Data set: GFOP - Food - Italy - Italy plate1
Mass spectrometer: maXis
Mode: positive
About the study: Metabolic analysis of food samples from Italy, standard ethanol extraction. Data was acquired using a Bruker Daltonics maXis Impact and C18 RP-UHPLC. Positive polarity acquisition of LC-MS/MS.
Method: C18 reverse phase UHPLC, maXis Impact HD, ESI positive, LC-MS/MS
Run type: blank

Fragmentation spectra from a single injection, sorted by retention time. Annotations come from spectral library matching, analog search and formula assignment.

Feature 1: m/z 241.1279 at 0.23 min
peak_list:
  95.0606: 14  # C5H7N2+
  96.0673: 29
  97.0748: 10  # C5H9N2+
  109.0754: 100  # C6H9N2+
  124.0860: 53  # C6H10N3+
  126.1013: 42  # C6H12N3+
  135.0536: 9  # C7H7N2O+
  153.0642: 39  # C7H9N2O2+ (loss of C3H8N2O)
  170.0910: 64  # C7H12N3O2+ (loss of C3H5NO)
  241.1281: 17  # C10H17N4O3+ (precursor)
Interpretation: [M+H]+ of Anserine (C10H16N4O3); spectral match. Cn1cncc1CC(N=C(O)CCN)C(=O)O. (Organic acids and derivatives > Peptidomimetics)

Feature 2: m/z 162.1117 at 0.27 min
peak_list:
  58.0676: 4
  60.0827: 10
  85.0279: 33  # C4H5O2+ (loss of C3H11NO)
  86.0318: 3
  102.0908: 93  # C5H12NO+ (loss of C2H4O2)
  103.0382: 70  # C4H7O3+ (loss of C3H9N)
  103.0960: 3
  104.0432: 3
  160.1306: 12
  162.1121: 100  # C7H16NO3+ (precursor)
Interpretation: The ion is C7H16NO3+.

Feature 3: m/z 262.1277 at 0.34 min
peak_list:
  84.0444: 8  # C4H6NO+
  85.0283: 100  # C4H5O2+
  101.0228: 16  # C4H5O3+
  103.0386: 15  # C4H7O3+
  130.0480: 15  # C5H8NO3+
  131.0536: 7
  137.0449: 53  # C4H9O5+
  144.1012: 31  # C7H14NO2+
  203.0533: 10  # C8H11O6+ (loss of C3H9N)
  262.1271: 41  # C11H20NO6+ (precursor)
Interpretation: acylcarnitine; CAR 4:1;O2; C11H19NO6; [M+H]+. Only the carbons, unsaturation and extra oxygens of the chain are known.

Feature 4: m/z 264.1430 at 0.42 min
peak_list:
  85.0287: 63  # C4H5O2+
  86.0951: 10  # C5H12N+
  87.0311: 10
  131.0586: 16
  144.1031: 13
  145.0472: 14  # C6H9O4+
  182.1174: 32  # C10H16NO2+ (loss of CH6O4)
  200.1275: 100  # C10H18NO3+ (loss of CH2O2 + H2O)
  228.1208: 18  # C11H18NO4+ (loss of 2 H2O)
  262.1638: 18
Interpretation: Level 3: CAR 4:0;O2 | C11H21NO6 | [M+H]+.

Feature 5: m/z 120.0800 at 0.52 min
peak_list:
  77.0388: 14  # C6H5+ (loss of C2H5N)
  91.0536: 39  # C7H7+ (loss of CH3N)
  95.0484: 7
  102.0462: 9
  103.0536: 100  # C8H7+ (loss of NH3)
  104.0578: 14
  105.0445: 15
  117.0571: 4
  118.0642: 13
  120.0814: 13  # C8H10N+ (precursor)
Interpretation: The ion is C8H10N+.

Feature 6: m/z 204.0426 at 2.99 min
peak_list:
  78.0328: 2  # C5H4N+
  81.0451: 4  # C4H5N2+
  95.0603: 47  # C5H7N2+
  105.0409: 3
  107.0599: 14  # C6H7N2+ (loss of H3NO3S)
  122.0705: 37  # C6H8N3+ (loss of H2O3S)
  124.0874: 9  # C6H10N3+ (loss of SO3)
  125.0700: 21  # C6H9N2O+ (loss of HNO2S)
  186.0319: 33  # C6H8N3O2S+ (loss of H2O)
  204.0424: 100  # C6H10N3O3S+ (precursor)
Interpretation: The ion is C6H10N3O3S+.

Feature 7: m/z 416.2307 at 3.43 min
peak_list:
  102.0915: 8  # C5H12NO+
  123.1148: 24  # C9H15+
  145.0501: 6  # C6H9O4+
  159.0657: 24  # C7H11O4+
  176.0882: 7
  202.1074: 13  # C9H16NO4+
  216.1212: 100  # C10H18NO4+
  217.1255: 9
  242.1360: 5  # C12H20NO4+
  416.2278: 15  # C20H34NO8+ (precursor)
Interpretation: Likely formula C20H33NO8 ([M+H]+, ion C20H34NO8+).
Structure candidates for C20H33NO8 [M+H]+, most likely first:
  COC(=O)CCC(=O)OCCN1C(C)(C)CC(OC(=O)CCC(=O)O)CC1(C)C (in silico), p=17%
  not listed, p=83%

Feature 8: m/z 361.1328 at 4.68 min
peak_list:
  124.0862: 50  # C6H10N3+
  132.0801: 38  # C9H10N+
  148.0760: 24  # C9H10NO+
  160.0740: 26  # C10H10NO+
  174.0910: 39  # C11H12NO+
  176.1065: 32  # C11H14NO+
  189.0779: 18
  190.0847: 83  # C11H12NO2+
  191.0569: 100
  204.0430: 40
Interpretation: Likely formula C17H20N4O3S ([M+H]+, ion C17H21N4O3S+).
Structure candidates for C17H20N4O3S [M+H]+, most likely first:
  Cc1cc(C)nc(NS(=O)(=O)c2ccc3c(c2)C(C)(C)CC(=O)N3)n1 (in silico), p=15%
  CC(=O)C=C(C)Nc1ccc(S(=O)(=O)Nc2nc(C)cc(C)n2)cc1, p=4%
  not listed, p=81%
